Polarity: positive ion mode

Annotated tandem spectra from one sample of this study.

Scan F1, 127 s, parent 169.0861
# over 15%
81.0701 [C6H9+ loss of C3H4O3] / 95.0856 [C7H11+ loss of C2H2O3] / 99.0442 [C5H7O2+ loss of C4H6O] / 109.0650 [C7H9O+ loss of C2H4O2] / 111.0442 [C6H7O2+ loss of C3H6O] / 123.0807 [C8H11O+ loss of CH2O2] / 125.0600 [C7H9O2+ loss of C2H4O] / 141.0551 [C7H9O3+ loss of C2H4] / 141.0914 [C8H13O2+ loss of CO] / 151.0755 [C9H11O2+ loss of H2O] / 155.0341 / 169.0862 [C9H13O3+ precursor]
# up to 15%
65.0390 [C5H5+] / 71.0495 [C4H7O+ loss of C5H6O2] / 93.0335 [C6H5O+ loss of C3H8O2] / 93.0699 [C7H9+ loss of C2H4O3] / 97.0650 [C6H9O+ loss of C3H4O2] / 99.0806 [C6H11O+ loss of C3H2O2] / 107.0856 [C8H11+ loss of CH2O3] / 109.0285 [C6H5O2+ loss of C3H8O] / 109.1015 / 110.0366 / 111.0806 [C7H11O+ loss of C2H2O2] / 125.0965 [C8H13O+ loss of CO2] / 127.0394 [C6H7O3+ loss of C3H6] / 127.0758 [C7H11O2+ loss of C2H2O] / 128.0196 / 151.0392
Call: Ion C9H13O3+, likely [M+H]+ of C9H12O3; structure open. Confidence 0.85.
Chance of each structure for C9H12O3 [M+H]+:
- 0.14 Epoxyoxophorone, CC1(C)CC(=O)C2OC2(C)C1=O
- 0.05 3-[(E)-pent-3-en-2-yl]oxolane-2,5-dione, CC=CC(C)C1CC(=O)OC1=O
- 0.05 2-(3-oxobutyl)cyclopentane-1,3-dione, CC(=O)CCC1C(=O)CCC1=O
- 0.04 8-oxaspiro[4.5]decane-7,9-dione, O=C1CC2(CCCC2)CC(=O)O1
- 0.03 3-butylidene-4-methyloxolane-2,5-dione, CCCC=C1C(=O)OC(=O)C1C
- 0.69 other

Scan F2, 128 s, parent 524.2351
# over 15%
185.0812 [C9H13O4+] / 213.1124 [C11H17O4+]
# up to 15%
55.0183 / 69.0338 / 72.0811 / 73.0287 / 84.0809 / 85.0285 [C4H5O2+] / 86.0966 / 97.0285 [C5H5O2+] / 107.0491 / 115.0391 / 125.0601 / 127.0392 / 133.0499 / 145.0498 / 153.0547 [C8H9O3+] / 163.0753 [C10H11O2+] / 167.0705 [C9H11O3+] / 170.0574 / 186.0845 / 195.1021 [C11H15O3+] / 209.0812 / 214.1161 / 251.0913 / 263.0916 [C14H15O5+] / 281.1020 [C14H17O6+] / 365.1829
Call: Ion C22H38NO13+, likely [M+NH4]+ of C22H34O13; structure open. Confidence 0.98.

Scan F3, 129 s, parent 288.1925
# over 15%
72.0811 [C4H10N+] / 86.0966 [C5H12N+] / 129.1025 [C6H13N2O+] / 143.1183 [C7H15N2O+] / 157.0973
# up to 15%
70.0655 [C4H8N+] / 84.0809 [C5H10N+] / 87.0999 / 116.0709 [C5H10NO2+] / 118.0865 / 130.1059 / 132.1023 [C6H14NO2+] / 144.1215 / 158.1007 / 165.0914 / 167.1069 / 171.1128 / 180.9949 / 185.0812 / 209.1176 / 237.1123 / 253.1072
Call: Level 3: related to the [M+H]+ ion of ValylIsoleucine, CCC(C)C(NC(=O)C(N)C(C)C)C(=O)O, with +C2H3NO (+57.0215 Da). That gives C13H25N3O4 ([M+H]+). The link is tentative.

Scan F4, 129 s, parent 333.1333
# over 15%
137.0601 [C8H9O2+] / 167.0704 [C9H11O3+]
# up to 15%
70.0655 / 72.0811 / 84.0447 / 84.0809 / 86.0965 / 99.0442 / 111.0805 / 116.0709 / 122.0364 / 123.0443 / 129.1025 / 130.0656 / 138.0635 / 149.0599 / 155.1070 / 166.0865 / 168.0738 / 173.1285 / 243.1012 / 271.0970 / 281.1391 / 283.0964 / 288.0993 / 288.1701 / 299.1497 / 303.1226
Call: The ion is C18H21O6+. Confidence 1.00.

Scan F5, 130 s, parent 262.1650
# over 15%
70.0655 / 81.0701 [C6H9+] / 84.0810 / 86.0966 / 101.0598 [C5H9O2+] / 116.0708 / 120.0810 / 123.0806 [C8H11O+] / 129.0549 [C6H9O3+] / 149.0963 [C10H13O+] / 157.0762 / 163.1118 [C11H15O+ loss of CH9NO4] / 167.1069 [C10H15O2+ loss of C2H9NO3] / 175.0869 / 179.1069 [C11H15O2+ loss of CH9NO3] / 181.1226 [C11H17O2+ loss of CH7NO3] / 191.1069 [C12H15O2+ loss of H9NO3] / 197.1178 [C11H17O3+ loss of CH7NO2] / 203.0819 / 209.1176 [C12H17O3+ loss of 2 H2O + NH3] / 210.1209 / 221.0924 / 227.0915 / 227.1279 [C12H19O4+ loss of H2O + NH3] / 245.1386 [C12H21O5+ loss of NH3]
# up to 15%
99.0442 [C5H7O2+] / 111.0806 [C7H11O+] / 151.1121 [C10H15O+]
Call: The ion is C12H24NO5+. Confidence 1.00.

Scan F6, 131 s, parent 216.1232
# over 15%
143.0706 [C7H11O3+ loss of C3H7NO] / 181.0862 [C10H13O3+ loss of H2O + NH3] / 199.0970 [C10H15O4+ loss of NH3]
# up to 15%
69.0702 [C5H9+] / 72.0811 / 79.0544 / 81.0701 / 86.0602 / 86.0965 / 93.0700 [C7H9+] / 95.0492 [C6H7O+] / 97.0649 [C6H9O+] / 99.0442 [C5H7O2+] / 111.0806 [C7H11O+] / 121.0650 / 125.0600 [C7H9O2+ loss of C3H9NO2] / 135.0807 [C9H11O+ loss of CH7NO3] / 139.0757 [C8H11O2+ loss of C2H7NO2] / 142.1229 / 153.0911 [C9H13O2+ loss of CH5NO2] / 155.1066 / 159.1494 / 161.0806 / 163.0754 [C10H11O2+ loss of 2 H2O + NH3] / 182.0897 / 183.1018 / 198.1494 / 200.1004
Call: The ion is C10H18NO4+. Confidence 1.00.

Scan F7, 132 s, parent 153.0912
# over 15%
72.9375 / 93.0700 [C7H9+ loss of C2H4O2] / 95.0492 [C6H7O+ loss of C3H6O] / 107.0857 [C8H11+ loss of CH2O2] / 113.9639 / 125.0600 [C7H9O2+ loss of C2H4] / 135.0807 [C9H11O+ loss of H2O] / 153.0914 [C9H13O2+ precursor]
# up to 15%
55.0548 [C4H7+ loss of C5H6O2] / 67.0546 [C5H7+ loss of C4H6O2] / 69.0703 [C5H9+ loss of C4H4O2] / 71.0495 [C4H7O+ loss of C5H6O] / 79.0544 [C6H7+ loss of C3H6O2] / 81.0701 [C6H9+ loss of C3H4O2] / 95.0856 [C7H11+ loss of C2H2O2] / 96.0526 / 97.0649 [C6H9O+ loss of C3H4O] / 99.0442 [C5H7O2+ loss of C4H6] / 102.0220 / 109.0649 [C7H9O+ loss of C2H4O] / 109.1014 [C8H13+ loss of CO2] / 110.0364 / 111.0443 [C6H7O2+ loss of C3H6] / 111.0807 [C7H11O+ loss of C2H2O] / 130.0172 / 131.9745 / 139.0394 / 149.9617
Call: The ion is C9H13O2+. Confidence 0.99.

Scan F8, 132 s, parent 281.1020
# over 15%
81.0337 [C5H5O+] / 84.0808 / 99.0441 [C5H7O2+] / 181.0862 [C10H13O3+] / 191.0709 [C11H11O3+ loss of C3H6O3] / 204.0784 [C12H12O3+•] / 209.0811 [C11H13O4+ loss of C3H4O2] / 220.0735 [C12H12O4+•] / 221.0812 [C12H13O4+ loss of C2H4O2] / 235.0968 [C13H15O4+ loss of CH2O2] / 263.0914 [C14H15O5+ loss of H2O] / 281.1020 [C14H17O6+ precursor]
# up to 15%
55.0184 [C3H3O+] / 70.0656 / 97.0287 [C5H5O2+] / 170.1178 / 195.1023 [C11H15O3+ loss of C3H2O3] / 197.0816 [C10H13O4+ loss of C4H4O2] / 206.0582 / 207.1021 [C12H15O3+ loss of C2H2O3] / 219.0653 [C12H11O4+ loss of C2H6O2] / 223.0966 [C12H15O4+ loss of C2H2O2] / 234.0892 [C13H14O4+•] / 248.0687 / 250.0841 / 251.0916 [C13H15O5+ loss of CH2O] / 264.0950 / 265.1074
Call: Level 4: C14H17O6+.

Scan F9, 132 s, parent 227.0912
# over 15%
95.0492 [C6H7O+] / 99.0441 [C5H7O2+] / 109.0650 [C7H9O+] / 133.1015 / 135.0807 [C9H11O+ loss of C2H4O4] / 151.1119 / 153.0912 [C9H13O2+ loss of C2H2O3] / 167.0705 [C9H11O3+ loss of C2H4O2] / 169.1225 / 178.0627 [C10H10O3+•] / 181.0862 [C10H13O3+ loss of CH2O2] / 195.0658 [C10H11O4+ loss of CH4O] / 209.0811 [C11H13O4+ loss of H2O] / 227.0903 [C11H15O5+ precursor]
# up to 15%
71.0494 [C4H7O+] / 93.0700 [C7H9+] / 107.0857 [C8H11+] / 109.1013 [C8H13+] / 123.0807 [C8H11O+] / 125.0601 [C7H9O2+] / 139.0758 [C8H11O2+ loss of C3H4O3] / 151.0755 [C9H11O2+ loss of C2H4O3] / 163.1118 / 166.0626 [C9H10O3+•] / 167.1068 / 175.1119 / 191.1070 / 193.1228
Call: The ion is C11H15O5+. Confidence 0.99. May be an in-source fragment of F5.

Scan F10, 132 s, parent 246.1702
# over 15%
95.0492 [C6H7O+] / 99.0441 [C5H7O2+] / 109.0650 [C7H9O+] / 133.1015 [C10H13+] / 135.0807 [C9H11O+] / 151.1120 [C10H15O+ loss of C2H9NO3] / 153.0912 [C9H13O2+ loss of C3H11NO2] / 169.1225 [C10H17O2+ loss of C2H7NO2] / 175.1120 [C12H15O+ loss of H9NO3] / 193.1228 [C12H17O2+ loss of 2 H2O + NH3] / 211.1332 [C12H19O3+ loss of H2O + NH3]
# up to 15%
71.0494 [C4H7O+] / 86.0965 / 93.0700 [C7H9+] / 95.0856 [C7H11+] / 96.0526 / 99.0805 / 100.0475 / 107.0856 [C8H11+] / 111.0807 [C7H11O+] / 123.0807 [C8H11O+] / 124.0874 / 136.0841 / 154.0946 / 170.1257 / 194.1262 / 212.1366 / 229.1436 [C12H21O4+ loss of NH3]
Call: The ion is C12H24NO4+. Confidence 1.00.

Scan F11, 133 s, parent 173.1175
# over 15%
81.0701 [C6H9+ loss of C3H8O3] / 95.0856 [C7H11+ loss of C2H6O3] / 97.0649 [C6H9O+ loss of C3H8O2] / 123.0807 [C8H11O+ loss of CH6O2] / 141.0913 [C8H13O2+ loss of CH4O] / 156.1020
# up to 15%
55.0184 / 57.0704 [C4H9+] / 67.0546 / 69.0702 / 71.0494 / 72.0811 / 74.0603 / 79.0545 / 85.0286 / 85.0648 [C5H9O+ loss of C4H8O2] / 90.0550 / 93.0700 / 98.0682 / 99.0805 / 100.1120 / 109.1013 / 111.0807 / 128.1437 / 142.0946 / 150.0143 / 155.1069 / 156.1386
Call: Ion C9H17O3+, likely [M+H]+ of C9H16O3; structure open. Confidence 0.94.
Chance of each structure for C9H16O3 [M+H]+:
- 0.11 methyl 3-(oxan-3-yl)propanoate, COC(=O)CCC1CCCOC1
- 0.89 other

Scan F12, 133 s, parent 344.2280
# over 15%
89.0598 [C4H9O2+ (piece *CCOCCO)] / 133.0862 [C6H13O3+ (piece *CCOCCOCCO)] / 327.2015 [C14H31O8+ loss of NH3]
# up to 15%
70.0654 / 72.0811 / 85.0286 / 86.0965 / 87.0442 / 90.0631 / 107.0493 [C7H7O+] / 107.0704 / 116.0708 / 131.0707 / 134.0895 / 149.0598 / 177.1124 [C8H17O4+ (piece *CCOCCOCCOCCO)] / 187.1082 / 221.1384 / 239.1490 / 283.1758 / 328.2048
Call: [M+NH4]+ of C14H30O8: heptaethylene glycol, OCCOCCOCCOCCOCCOCCOCCO. Confidence 0.96.
Chance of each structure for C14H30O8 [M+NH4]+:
- 0.96 heptaethylene glycol, OCCOCCOCCOCCOCCOCCOCCO
- 0.04 other

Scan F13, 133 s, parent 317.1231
# over 15%
81.0337 [C5H5O+] / 85.0285 [C4H5O2+] / 155.1180 / 167.0704 [C9H11O3+] / 178.0627 [C10H10O3+•] / 182.0578 [C9H10O4+•] / 185.0812 [C9H13O4+] / 194.0578 [C10H10O4+•] / 197.0813 [C10H13O4+] / 209.0811 [C11H13O4+] / 227.0913 [C11H15O5+ loss of C3H6O3] / 251.0914 [C13H15O5+ loss of CH6O3] / 263.0914 [C14H15O5+ loss of 3 H2O] / 265.1434 / 281.1021 [C14H17O6+ loss of 2 H2O]
# up to 15%
61.0289 [C2H5O2+] / 69.0338 [C4H5O+] / 97.0285 [C5H5O2+] / 99.0441 [C5H7O2+] / 138.0917 / 159.1127 / 170.0575 [C8H10O4+•] / 181.0861 [C10H13O3+] / 195.0613 / 209.1285 / 210.0843 / 221.0809 [C12H13O4+ loss of C2H8O4] / 235.0966 [C13H15O4+ loss of CH6O4]
Call: Ion C14H21O8+, likely [M+H]+ of C14H20O8; structure open. Confidence 0.92.

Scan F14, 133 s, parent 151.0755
# over 15%
105.0700 [C8H9+ loss of CH2O2] / 123.0806 [C8H11O+ loss of CO]
# up to 15%
55.0183 / 67.0546 [C5H7+ loss of C4H4O2] / 79.0544 [C6H7+ loss of C3H4O2] / 81.0700 [C6H9+ loss of C3H2O2] / 82.0139 / 86.9928 / 91.0541 / 93.0699 [C7H9+ loss of C2H2O2] / 95.0492 [C6H7O+ loss of C3H4O] / 95.0856 [C7H11+ loss of C2O2] / 96.0889 / 100.0244 / 105.0035 / 106.0734 / 107.0492 / 107.0857 / 109.0650 / 110.0089 / 118.0349 / 124.0840 / 125.0599 / 128.0195 / 129.0197 / 133.0651 / 135.0808 / 151.0755 [C9H11O2+ precursor]
Call: The ion is C9H11O2+. Confidence 0.96.

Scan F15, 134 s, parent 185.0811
# over 15%
81.0700 [C6H9+] / 95.0856 [C7H11+ loss of C2H2O4] / 123.0806 [C8H11O+ loss of CH2O3] / 125.0600 [C7H9O2+ loss of C2H4O2] / 151.0755 / 153.0548 [C8H9O3+ loss of CH4O] / 154.0626 [C8H10O3+•] / 169.0861 / 185.0812 [C9H13O4+ precursor]
# up to 15%
67.0546 / 79.0544 [C6H7+] / 84.9599 / 85.0285 / 97.0649 [C6H9O+ loss of C3H4O3] / 105.0700 [C8H9+ loss of CH4O4] / 107.0856 / 109.0650 / 110.0364 / 121.0649 / 126.0632 / 127.0754 / 133.0652 / 139.0393 / 139.0757 / 141.0913 [C8H13O2+ loss of CO2] / 154.0579 / 155.0654 / 170.0576
Call: The ion is C9H13O4+. Confidence 1.00.

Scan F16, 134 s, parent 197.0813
# over 15%
73.0287 [C3H5O2+] / 125.0600 [C7H9O2+ loss of C3H4O2] / 151.0392 [C8H7O3+ loss of C2H6O] / 167.0704 [C9H11O3+ loss of CH2O] / 179.0705 [C10H11O3+ loss of H2O] / 181.0862
# up to 15%
55.0183 / 85.0285 / 91.0543 / 93.0699 [C7H9+] / 95.0492 [C6H7O+] / 99.0441 / 111.0442 / 111.0805 / 121.0650 [C8H9O+ loss of C2H4O3] / 123.0807 / 126.0633 / 135.0807 / 137.0601 / 137.0965 / 139.0757 / 149.0599 / 151.0755 / 152.0424 / 163.0754 / 180.0737 / 182.0577 / 197.0813 [C10H13O4+ precursor]
Call: The ion is C10H13O4+. Confidence 1.00. Possibly an in-source product of F13.

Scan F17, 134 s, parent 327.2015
# over 15%
89.0598 [C4H9O2+ (piece *CCOCCO)] / 133.0862 [C6H13O3+ (piece *CCOCCOCCO)]
# up to 15%
69.0701 / 70.0654 / 71.0495 / 72.0810 / 73.0287 / 84.0809 / 86.0965 / 87.0442 / 90.0631 / 99.0441 [C5H7O2+] / 107.0494 [C7H7O+] / 107.0703 / 109.0650 / 116.0708 / 130.0866 / 134.0898 / 141.0663 / 149.0600 / 149.0961 / 164.0932 / 170.1181 / 177.1124 [C8H17O4+ (piece *CCOCCOCCOCCO)] / 185.1653 / 197.0815 / 251.0913 / 327.2015 [C14H31O8+ precursor]
Call: [M+H]+ of C14H30O8: heptaethylene glycol, OCCOCCOCCOCCOCCOCCOCCO. Confidence 0.95.
Chance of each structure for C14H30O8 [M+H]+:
- 0.95 heptaethylene glycol, OCCOCCOCCOCCOCCOCCOCCO
- 0.05 other

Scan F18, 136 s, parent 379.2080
# over 15%
72.0811 [C4H10N+] / 86.0965 [C5H12N+] / 114.0915 [C6H12NO+] / 217.1546 [C10H21N2O3+] / 259.1652 [C12H23N2O4+]
# up to 15%
70.0655 [C4H8N+] / 84.0809 [C5H10N+] / 85.0285 / 87.0999 / 110.0714 / 115.0949 / 116.0708 [C5H10NO2+] / 120.0811 [C8H10N+] / 130.0865 [C6H12NO2+] / 136.0763 / 150.0916 [C9H12NO+] / 160.0968 [C7H14NO3+] / 170.0817 / 180.1019 / 198.1123 / 213.1601 [C11H21N2O2+] / 216.1233 / 233.1645 / 241.1551 / 260.1688 / 295.1647 [C15H23N2O4+ loss of CH8O4] / 324.2003 / 343.1868
Call: Ion C16H31N2O8+, likely [M+H]+ of C16H30N2O8; structure open. Class: Carboxylic acids and derivatives. Confidence 0.96.

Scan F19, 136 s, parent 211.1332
# over 15%
95.0492 [C6H7O+] / 99.0441 [C5H7O2+] / 109.0649 [C7H9O+] / 135.0807 [C9H11O+ loss of C3H8O2] / 153.0911 [C9H13O2+ loss of C3H6O] / 169.1224 [C10H17O2+ loss of C2H2O]
# up to 15%
71.0494 [C4H7O+] / 93.0699 [C7H9+] / 95.0855 [C7H11+] / 96.0525 / 100.0474 / 105.0336 / 105.0700 / 107.0856 / 109.1014 / 110.0682 / 111.0806 / 123.0805 / 133.1014 [C10H13+ loss of C2H6O3] / 136.0842 / 149.0599 / 151.1119 [C10H15O+ loss of C2H4O2] / 152.1152 / 154.0944 / 170.1257 / 175.1120 / 193.1228 / 211.1333 [C12H19O3+ precursor]
Call: The ion is C12H19O3+. Confidence 1.00.

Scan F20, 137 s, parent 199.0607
# over 15%
95.0492 [C6H7O+] / 123.0442 [C7H7O2+ loss of C2H4O3] / 140.0471 [C7H8O3+•] / 155.0704 [C8H11O3+ loss of CO2] / 181.0862
# up to 15%
67.0546 / 71.0494 / 73.0650 / 93.0699 / 95.0855 / 96.0525 / 97.0649 [C6H9O+] / 99.0441 / 99.0805 / 111.0806 / 121.0650 [C8H9O+ loss of CH2O4] / 123.0806 / 125.0236 [C6H5O3+ loss of C3H6O2] / 128.9510 / 135.0807 / 141.0504 / 156.0737 / 163.0753 / 167.0340 [C8H7O4+ loss of CH4O] / 167.0704 / 181.0497 [C9H9O4+ loss of H2O] / 183.1382 / 199.0613 [C9H11O5+ precursor]
Call: [M+H]+ of C9H10O5. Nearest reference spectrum Syringic acid, COc1cc(C(=O)O)cc(OC)c1O; the fit is partial, so an isomer is as likely.

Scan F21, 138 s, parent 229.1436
# over 15%
95.0492 [C6H7O+] / 99.0441 [C5H7O2+] / 109.0650 [C7H9O+] / 135.0807 [C9H11O+ loss of C3H10O3] / 151.1119 [C10H15O+ loss of C2H6O3] / 153.0911 [C9H13O2+ loss of C3H8O2] / 169.1224 [C10H17O2+ loss of C2H4O2]
# up to 15%
70.0654 / 71.0494 [C4H7O+] / 86.0965 / 93.0699 [C7H9+] / 95.0856 [C7H11+] / 96.0525 / 100.0475 / 107.0856 / 109.1013 / 110.0683 / 111.0806 / 133.1015 [C10H13+ loss of C2H8O4] / 154.0945 / 158.0965 / 170.1257 / 175.1120 / 183.0921 / 188.0709 / 193.1227 / 211.1331 [C12H19O3+ loss of H2O] / 214.0865
Call: Ion C12H21O4+, likely [M+H]+ of C12H20O4; structure open. Confidence 0.95.

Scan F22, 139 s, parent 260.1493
# over 15%
100.0393 [C4H6NO2+] / 146.0450 [C5H8NO4+] / 209.1175 / 214.1440 [C11H20NO3+ loss of CH2O2] / 245.1384
# up to 15%
70.0655 [C4H8N+] / 71.0858 / 81.0701 [C6H9+] / 99.0441 / 99.0805 / 101.0597 / 116.0708 [C5H10NO2+] / 117.0548 / 118.0500 [C4H8NO3+] / 123.0806 / 129.0549 / 147.0482 / 149.0963 / 163.1117 / 167.1068 [C10H15O2+ loss of C2H7NO3] / 179.1068 [C11H15O2+ loss of CH7NO3] / 181.1225 / 191.1069 / 197.1178 [C11H17O3+ loss of CH5NO2] / 207.1384 / 225.1122 / 227.1278 / 260.1494 [C12H22NO5+ precursor]
Call: Ion C12H22NO5+, likely [M+H]+ of C12H21NO5; structure open. Confidence 0.97.
